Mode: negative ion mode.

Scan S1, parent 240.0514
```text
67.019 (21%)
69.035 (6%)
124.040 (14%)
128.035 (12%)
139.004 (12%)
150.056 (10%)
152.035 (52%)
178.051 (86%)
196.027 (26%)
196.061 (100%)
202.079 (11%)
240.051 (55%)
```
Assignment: Ion C10H10NO6-, likely [M-H]- of C10H11NO6; structure open. Estimated probability 0.99.
Annotated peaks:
m/z 240.051 C10H10NO6- (precursor)
m/z 196.061 C9H10NO4- loss of CO2
m/z 178.051 C9H8NO3- loss of CH2O3
m/z 152.035 C7H6NO3- loss of C3H4O3
m/z 150.056 C8H8NO2- loss of C2H2O4
m/z 128.035 C5H6NO3-
m/z 124.040 C6H6NO2-
m/z 69.035 C4H5O-
m/z 67.019 C4H3O-

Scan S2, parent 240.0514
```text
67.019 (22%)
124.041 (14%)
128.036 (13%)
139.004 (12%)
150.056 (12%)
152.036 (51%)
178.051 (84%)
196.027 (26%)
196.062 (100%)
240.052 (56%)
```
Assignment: Ion C10H10NO6-, likely [M-H]- of C10H11NO6; structure open. Estimated probability 0.99.
Annotated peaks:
m/z 240.052 C10H10NO6- (precursor)
m/z 196.062 C9H10NO4- loss of CO2
m/z 178.051 C9H8NO3- loss of CH2O3
m/z 152.036 C7H6NO3- loss of C3H4O3
m/z 150.056 C8H8NO2- loss of C2H2O4
m/z 128.036 C5H6NO3-
m/z 124.041 C6H6NO2-
m/z 67.019 C4H3O-

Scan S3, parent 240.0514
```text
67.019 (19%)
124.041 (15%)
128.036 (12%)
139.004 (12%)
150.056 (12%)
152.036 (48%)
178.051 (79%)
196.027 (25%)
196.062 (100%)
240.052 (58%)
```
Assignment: Ion C10H10NO6-, likely [M-H]- of C10H11NO6; structure open. Class: Carboxylic acids and derivatives. Estimated probability 0.99.
Annotated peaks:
m/z 240.052 C10H10NO6- (precursor)
m/z 196.062 C9H10NO4- loss of CO2
m/z 178.051 C9H8NO3- loss of CH2O3
m/z 152.036 C7H6NO3- loss of C3H4O3
m/z 150.056 C8H8NO2- loss of C2H2O4
m/z 128.036 C5H6NO3-
m/z 124.041 C6H6NO2-
m/z 67.019 C4H3O-

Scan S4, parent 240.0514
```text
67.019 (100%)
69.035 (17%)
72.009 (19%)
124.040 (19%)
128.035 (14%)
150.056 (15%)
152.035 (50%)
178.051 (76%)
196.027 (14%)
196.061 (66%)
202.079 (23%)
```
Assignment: Ion C10H10NO6-, likely [M-H]- of C10H11NO6; structure open. Estimated probability 0.98.
Annotated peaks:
m/z 196.061 C9H10NO4- loss of CO2
m/z 178.051 C9H8NO3- loss of CH2O3
m/z 152.035 C7H6NO3- loss of C3H4O3
m/z 150.056 C8H8NO2- loss of C2H2O4
m/z 128.035 C5H6NO3-
m/z 124.040 C6H6NO2-
m/z 72.009 C2H2NO2-
m/z 69.035 C4H5O-
m/z 67.019 C4H3O-

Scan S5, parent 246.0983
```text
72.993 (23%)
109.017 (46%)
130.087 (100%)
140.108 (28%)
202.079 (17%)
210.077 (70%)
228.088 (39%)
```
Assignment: Ion C10H16NO6-, likely [M-H]- of C10H17NO6; structure open. Class: Carboxylic acids and derivatives. Estimated probability 0.98.
Annotated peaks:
m/z 228.088 C10H14NO5- loss of H2O
m/z 210.077 C10H12NO4- loss of 2 H2O
m/z 140.108 C8H14NO-
m/z 130.087 C6H12NO2-
m/z 109.017 C5H3NO2-•
m/z 72.993 C2HO3-
Chance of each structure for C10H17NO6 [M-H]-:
0.23 CCC(C)C(NC(=O)CC(O)C(=O)O)C(=O)O
0.05 CCC(C)C(NC(=O)C(O)CC(=O)O)C(=O)O (in silico)
0.72 none of these

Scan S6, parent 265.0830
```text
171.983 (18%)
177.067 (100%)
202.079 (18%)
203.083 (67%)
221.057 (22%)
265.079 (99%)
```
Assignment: Ion C12H13N2O5-, likely [M-H]- of C12H14N2O5; structure open. Estimated probability 0.97.
Annotated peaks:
m/z 221.057 C10H9N2O4- loss of C2H4O
m/z 203.083 C11H11N2O2- loss of CH2O3
m/z 177.067 C9H9N2O2- loss of C3H4O3

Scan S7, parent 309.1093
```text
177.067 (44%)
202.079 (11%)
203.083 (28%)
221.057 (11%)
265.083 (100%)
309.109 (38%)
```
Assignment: Ion C14H17N2O6-, likely [M-H]- of C14H18N2O6; structure open. Estimated probability 0.99.
Annotated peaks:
m/z 309.109 C14H17N2O6- (precursor)
m/z 265.083 C12H13N2O5- loss of C2H4O
m/z 221.057 C10H9N2O4- loss of C4H8O2
m/z 203.083 C11H11N2O2-
m/z 177.067 C9H9N2O2-

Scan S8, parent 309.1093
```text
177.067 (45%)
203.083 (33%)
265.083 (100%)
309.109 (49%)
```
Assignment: Ion C14H17N2O6-, likely [M-H]- of C14H18N2O6; structure open. Estimated probability 0.99.
Annotated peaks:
m/z 309.109 C14H17N2O6- (precursor)
m/z 265.083 C12H13N2O5- loss of C2H4O
m/z 203.083 C11H11N2O2-
m/z 177.067 C9H9N2O2-

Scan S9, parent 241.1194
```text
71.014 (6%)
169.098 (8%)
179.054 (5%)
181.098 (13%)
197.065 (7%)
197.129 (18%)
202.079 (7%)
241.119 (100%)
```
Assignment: The ion is C11H17N2O4-. Estimated probability 1.00.
Annotated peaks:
m/z 241.119 C11H17N2O4- (precursor)
m/z 197.129 C10H17N2O2- loss of CO2
m/z 181.098 C9H13N2O2- loss of C2H4O2
m/z 169.098 C8H13N2O2- loss of C3H4O2
m/z 71.014 C3H3O2-

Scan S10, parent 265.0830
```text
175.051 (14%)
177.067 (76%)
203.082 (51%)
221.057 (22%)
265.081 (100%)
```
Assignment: Ion C12H13N2O5-, likely [M-H]- of C12H14N2O5; structure open. Estimated probability 0.97.
Annotated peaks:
m/z 265.081 C12H13N2O5- (precursor)
m/z 221.057 C10H9N2O4- loss of C2H4O
m/z 203.082 C11H11N2O2- loss of CH2O3
m/z 177.067 C9H9N2O2- loss of C3H4O3
m/z 175.051 C9H7N2O2- loss of C3H6O3

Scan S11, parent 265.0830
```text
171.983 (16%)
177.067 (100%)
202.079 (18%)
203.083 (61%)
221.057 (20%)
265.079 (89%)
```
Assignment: Ion C12H13N2O5-, likely [M-H]- of C12H14N2O5; structure open. Estimated probability 0.97.
Annotated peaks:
m/z 221.057 C10H9N2O4- loss of C2H4O
m/z 203.083 C11H11N2O2- loss of CH2O3
m/z 177.067 C9H9N2O2- loss of C3H4O3

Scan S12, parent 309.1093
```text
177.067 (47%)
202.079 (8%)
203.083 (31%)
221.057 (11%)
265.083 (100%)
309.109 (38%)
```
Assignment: Ion C14H17N2O6-, likely [M-H]- of C14H18N2O6; structure open. Estimated probability 0.99.
Annotated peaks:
m/z 309.109 C14H17N2O6- (precursor)
m/z 265.083 C12H13N2O5- loss of C2H4O
m/z 221.057 C10H9N2O4- loss of C4H8O2
m/z 203.083 C11H11N2O2-
m/z 177.067 C9H9N2O2-

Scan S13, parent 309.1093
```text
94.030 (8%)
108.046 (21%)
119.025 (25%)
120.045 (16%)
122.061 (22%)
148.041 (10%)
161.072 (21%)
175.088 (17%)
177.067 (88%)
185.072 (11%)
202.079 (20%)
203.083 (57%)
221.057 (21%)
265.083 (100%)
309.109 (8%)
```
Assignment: The ion is C14H17N2O6-. Estimated probability 1.00.
Annotated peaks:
m/z 309.109 C14H17N2O6- (precursor)
m/z 265.083 C12H13N2O5- loss of C2H4O
m/z 221.057 C10H9N2O4- loss of C4H8O2
m/z 203.083 C11H11N2O2-
m/z 185.072 C11H9N2O-
m/z 177.067 C9H9N2O2-
m/z 175.088 C10H11N2O-
m/z 161.072 C9H9N2O-
m/z 148.041 C8H6NO2-
m/z 122.061 C7H8NO-
m/z 120.045 C7H6NO-
m/z 108.046 C6H6NO-
m/z 94.030 C5H4NO-

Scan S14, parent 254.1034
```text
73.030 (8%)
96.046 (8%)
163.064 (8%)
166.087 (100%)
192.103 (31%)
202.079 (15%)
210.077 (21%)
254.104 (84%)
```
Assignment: Ion C12H16NO5-, likely [M-H]- of C12H17NO5; structure open. Estimated probability 0.99.
Annotated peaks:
m/z 254.104 C12H16NO5- (precursor)
m/z 210.077 C10H12NO4- loss of C2H4O
m/z 192.103 C11H14NO2- loss of CH2O3
m/z 166.087 C9H12NO2- loss of C3H4O3
m/z 96.046 C5H6NO-
m/z 73.030 C3H5O2-
Chance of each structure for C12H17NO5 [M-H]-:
0.14 CC(O)C1C(=O)N2C(C(=O)O)=C(C(C)(C)C)OC12
0.04 CC(O)C1C(=O)N2C(C(=O)O)=C(CCCO)CC12
0.82 none of these

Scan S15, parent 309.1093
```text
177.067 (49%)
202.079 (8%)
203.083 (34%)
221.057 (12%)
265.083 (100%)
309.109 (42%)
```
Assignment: Ion C14H17N2O6-, likely [M-H]- of C14H18N2O6; structure open. Estimated probability 0.99.
Annotated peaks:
m/z 309.109 C14H17N2O6- (precursor)
m/z 265.083 C12H13N2O5- loss of C2H4O
m/z 221.057 C10H9N2O4- loss of C4H8O2
m/z 203.083 C11H11N2O2-
m/z 177.067 C9H9N2O2-

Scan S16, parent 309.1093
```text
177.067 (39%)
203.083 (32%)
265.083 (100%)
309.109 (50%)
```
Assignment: Ion C14H17N2O6-, likely [M-H]- of C14H18N2O6; structure open. Estimated probability 0.99.
Annotated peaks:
m/z 309.109 C14H17N2O6- (precursor)
m/z 265.083 C12H13N2O5- loss of C2H4O
m/z 203.083 C11H11N2O2-
m/z 177.067 C9H9N2O2-

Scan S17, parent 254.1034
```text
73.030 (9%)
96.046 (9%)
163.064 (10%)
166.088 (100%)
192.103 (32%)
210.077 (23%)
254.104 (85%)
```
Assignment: Ion C12H16NO5-, likely [M-H]- of C12H17NO5; structure open. Estimated probability 0.99.
Annotated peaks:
m/z 254.104 C12H16NO5- (precursor)
m/z 210.077 C10H12NO4- loss of C2H4O
m/z 192.103 C11H14NO2- loss of CH2O3
m/z 166.088 C9H12NO2- loss of C3H4O3
m/z 96.046 C5H6NO-
m/z 73.030 C3H5O2-
Chance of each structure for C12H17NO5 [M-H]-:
0.14 CC(O)C1C(=O)N2C(C(=O)O)=C(C(C)(C)C)OC12
0.04 CC(O)C1C(=O)N2C(C(=O)O)=C(CCCO)CC12
0.82 none of these

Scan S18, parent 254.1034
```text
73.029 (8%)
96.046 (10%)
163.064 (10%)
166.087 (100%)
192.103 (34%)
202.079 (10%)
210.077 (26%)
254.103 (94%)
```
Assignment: Ion C12H16NO5-, likely [M-H]- of C12H17NO5; structure open. Estimated probability 0.99.
Annotated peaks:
m/z 254.103 C12H16NO5- (precursor)
m/z 210.077 C10H12NO4- loss of C2H4O
m/z 192.103 C11H14NO2- loss of CH2O3
m/z 166.087 C9H12NO2- loss of C3H4O3
m/z 96.046 C5H6NO-
m/z 73.029 C3H5O2-
Chance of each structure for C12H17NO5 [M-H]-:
0.14 CC(O)C1C(=O)N2C(C(=O)O)=C(C(C)(C)C)OC12
0.04 CC(O)C1C(=O)N2C(C(=O)O)=C(CCCO)CC12
0.82 none of these

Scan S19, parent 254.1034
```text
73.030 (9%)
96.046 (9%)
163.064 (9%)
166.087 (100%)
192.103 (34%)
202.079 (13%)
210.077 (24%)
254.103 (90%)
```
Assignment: Ion C12H16NO5-, likely [M-H]- of C12H17NO5; structure open. Estimated probability 0.99.
Annotated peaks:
m/z 254.103 C12H16NO5- (precursor)
m/z 210.077 C10H12NO4- loss of C2H4O
m/z 192.103 C11H14NO2- loss of CH2O3
m/z 166.087 C9H12NO2- loss of C3H4O3
m/z 96.046 C5H6NO-
m/z 73.030 C3H5O2-
Chance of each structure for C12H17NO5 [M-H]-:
0.14 CC(O)C1C(=O)N2C(C(=O)O)=C(C(C)(C)C)OC12
0.04 CC(O)C1C(=O)N2C(C(=O)O)=C(CCCO)CC12
0.82 none of these

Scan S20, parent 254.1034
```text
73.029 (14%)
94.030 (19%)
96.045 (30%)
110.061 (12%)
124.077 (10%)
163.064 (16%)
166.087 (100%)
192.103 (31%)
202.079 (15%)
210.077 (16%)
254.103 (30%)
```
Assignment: Ion C12H16NO5-, likely [M-H]- of C12H17NO5; structure open. Estimated probability 0.97.
Annotated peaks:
m/z 254.103 C12H16NO5- (precursor)
m/z 210.077 C10H12NO4- loss of C2H4O
m/z 192.103 C11H14NO2- loss of CH2O3
m/z 166.087 C9H12NO2- loss of C3H4O3
m/z 163.064 C9H9NO2-•
m/z 124.077 C7H10NO-
m/z 110.061 C6H8NO-
m/z 96.045 C5H6NO-
m/z 94.030 C5H4NO-
m/z 73.029 C3H5O2-
Chance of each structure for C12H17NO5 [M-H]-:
0.14 CC(O)C1C(=O)N2C(C(=O)O)=C(C(C)(C)C)OC12
0.04 CC(O)C1C(=O)N2C(C(=O)O)=C(CCCO)CC12
0.82 none of these

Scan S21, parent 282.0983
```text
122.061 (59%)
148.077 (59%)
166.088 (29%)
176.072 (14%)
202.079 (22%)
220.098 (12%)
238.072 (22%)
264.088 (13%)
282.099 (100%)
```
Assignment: Ion C13H16NO6-, likely [M-H]- of C13H17NO6; structure open. Estimated probability 0.97.
Annotated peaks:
m/z 282.099 C13H16NO6- (precursor)
m/z 264.088 C13H14NO5- loss of H2O
m/z 238.072 C11H12NO5- loss of C2H4O
m/z 220.098 C12H14NO3- loss of CH2O3
m/z 176.072 C10H10NO2-
m/z 166.088 C9H12NO2-
m/z 148.077 C9H10NO-
m/z 122.061 C7H8NO-

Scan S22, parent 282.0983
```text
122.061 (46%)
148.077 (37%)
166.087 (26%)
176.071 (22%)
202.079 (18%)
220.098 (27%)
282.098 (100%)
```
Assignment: Ion C13H16NO6-, likely [M-H]- of C13H17NO6; structure open. Estimated probability 0.97.
Annotated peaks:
m/z 282.098 C13H16NO6- (precursor)
m/z 220.098 C12H14NO3- loss of CH2O3
m/z 176.071 C10H10NO2-
m/z 166.087 C9H12NO2-
m/z 148.077 C9H10NO-
m/z 122.061 C7H8NO-

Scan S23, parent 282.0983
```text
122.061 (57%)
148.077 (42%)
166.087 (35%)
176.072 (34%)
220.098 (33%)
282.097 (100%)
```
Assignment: Ion C13H16NO6-, likely [M-H]- of C13H17NO6; structure open. Estimated probability 0.89.
Annotated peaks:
m/z 282.097 C13H16NO6- (precursor)
m/z 220.098 C12H14NO3- loss of CH2O3
m/z 176.072 C10H10NO2-
m/z 166.087 C9H12NO2-
m/z 148.077 C9H10NO-
m/z 122.061 C7H8NO-
Chance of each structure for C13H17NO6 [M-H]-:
0.08 2-[2-(2-ethoxy-3-pyridinyl)ethyl]-2-hydroxybutanedioic acid, CCOc1ncccc1CCC(O)(CC(=O)O)C(=O)O
0.04 CC1(C)CC(=O)C(C=NC(CC(=O)O)C(=O)O)=C(O)C1
0.03 O=C(O)CC12OC3C=CCCOC3C1CNC2C(=O)O
0.85 none of these

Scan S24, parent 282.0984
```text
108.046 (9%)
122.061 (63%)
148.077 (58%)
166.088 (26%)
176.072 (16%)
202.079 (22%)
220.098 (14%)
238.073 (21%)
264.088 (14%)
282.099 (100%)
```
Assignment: Ion C13H16NO6-, likely [M-H]- of C13H17NO6; structure open. Estimated probability 0.97.
Annotated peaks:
m/z 282.099 C13H16NO6- (precursor)
m/z 264.088 C13H14NO5- loss of H2O
m/z 238.073 C11H12NO5- loss of C2H4O
m/z 220.098 C12H14NO3- loss of CH2O3
m/z 176.072 C10H10NO2-
m/z 166.088 C9H12NO2-
m/z 148.077 C9H10NO-
m/z 122.061 C7H8NO-
m/z 108.046 C6H6NO-

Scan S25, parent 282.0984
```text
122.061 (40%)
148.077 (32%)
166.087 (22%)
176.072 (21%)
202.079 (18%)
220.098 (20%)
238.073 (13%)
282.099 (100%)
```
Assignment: Ion C13H16NO6-, likely [M-H]- of C13H17NO6; structure open. Estimated probability 0.97.
Annotated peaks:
m/z 282.099 C13H16NO6- (precursor)
m/z 238.073 C11H12NO5- loss of C2H4O
m/z 220.098 C12H14NO3- loss of CH2O3
m/z 176.072 C10H10NO2-
m/z 166.087 C9H12NO2-
m/z 148.077 C9H10NO-
m/z 122.061 C7H8NO-

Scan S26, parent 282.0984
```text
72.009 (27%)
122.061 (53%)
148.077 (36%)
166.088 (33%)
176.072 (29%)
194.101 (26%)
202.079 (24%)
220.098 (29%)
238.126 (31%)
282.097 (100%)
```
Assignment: Ion C13H16NO6-, likely [M-H]- of C13H17NO6; structure open. Estimated probability 0.92.
Annotated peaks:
m/z 282.097 C13H16NO6- (precursor)
m/z 220.098 C12H14NO3- loss of CH2O3
m/z 176.072 C10H10NO2-
m/z 166.088 C9H12NO2-
m/z 148.077 C9H10NO-
m/z 122.061 C7H8NO-
m/z 72.009 C2H2NO2-

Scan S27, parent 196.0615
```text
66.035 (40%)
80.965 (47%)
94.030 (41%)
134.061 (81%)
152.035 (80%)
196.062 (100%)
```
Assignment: Ion C9H10NO4-, likely [M-H]- of C9H11NO4; structure open. Estimated probability 0.96.
Annotated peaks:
m/z 196.062 C9H10NO4- (precursor)
m/z 152.035 C7H6NO3- loss of C2H4O
m/z 134.061 C8H8NO- loss of CH2O3
m/z 94.030 C5H4NO-
m/z 66.035 C4H4N-
Chance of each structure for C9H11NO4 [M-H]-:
0.06 CC(O)C1C(=O)N2C(C(=O)O)=CCC12
0.06 2-(2-formylpyrrol-1-yl)-3-hydroxybutanoic acid, CC(O)C(C(=O)O)n1cccc1C=O
0.88 none of these

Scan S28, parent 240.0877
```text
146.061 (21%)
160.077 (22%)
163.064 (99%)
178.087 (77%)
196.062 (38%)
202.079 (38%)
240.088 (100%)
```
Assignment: Ion C11H14NO5-, likely [M-H]- of C11H15NO5; structure open. Estimated probability 0.96.
Annotated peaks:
m/z 240.088 C11H14NO5- (precursor)
m/z 196.062 C9H10NO4- loss of C2H4O
m/z 178.087 C10H12NO2- loss of CH2O3
m/z 163.064 C9H9NO2-•
m/z 160.077 C10H10NO- loss of CH4O4
m/z 146.061 C9H8NO- loss of C2H6O4

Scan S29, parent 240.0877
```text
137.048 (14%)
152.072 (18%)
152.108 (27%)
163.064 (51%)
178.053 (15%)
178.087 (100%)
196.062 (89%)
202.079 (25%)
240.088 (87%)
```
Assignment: The ion is C11H14NO5-. Estimated probability 1.00.
Annotated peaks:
m/z 240.088 C11H14NO5- (precursor)
m/z 196.062 C9H10NO4- loss of C2H4O
m/z 178.087 C10H12NO2- loss of CH2O3
m/z 163.064 C9H9NO2-•
m/z 152.108 C9H14NO- loss of C2O4
m/z 152.072 C8H10NO2- loss of C3H4O3
m/z 137.048 C7H7NO2-•
